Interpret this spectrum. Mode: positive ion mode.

Scan(id="S1", precursor=228.1958, precursorCharge="1+", peak_list=[(193.159,29,"C13H21O+ loss of H2O + NH3"),(175.148,53,"C13H19+ loss of 2 H2O + NH3"),(163.965,28),(118.968,28),(109.101,55,"C8H13+"),(97.102,24,"C7H13+"),(95.086,100,"C7H11+"),(83.086,37,"C6H11+"),(81.070,53,"C6H9+"),(69.070,24,"C5H9+"),(67.055,52,"C5H7+"),(60.045,55,"C2H6NO+"),(57.071,27,"C4H9+"),(55.055,36,"C4H7+")])
ID: Composition C13H26NO2+; not identified further. RT = 514 s

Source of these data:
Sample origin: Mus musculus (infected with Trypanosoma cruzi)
Acquired on: Q Exactive
Preparation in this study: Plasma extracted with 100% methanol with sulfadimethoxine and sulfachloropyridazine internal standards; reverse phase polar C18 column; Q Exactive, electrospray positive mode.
Run details: extract: methanol (100%); method: polar C18, positive mode, Q Exactive; run type: standard; material: blood plasma
Title: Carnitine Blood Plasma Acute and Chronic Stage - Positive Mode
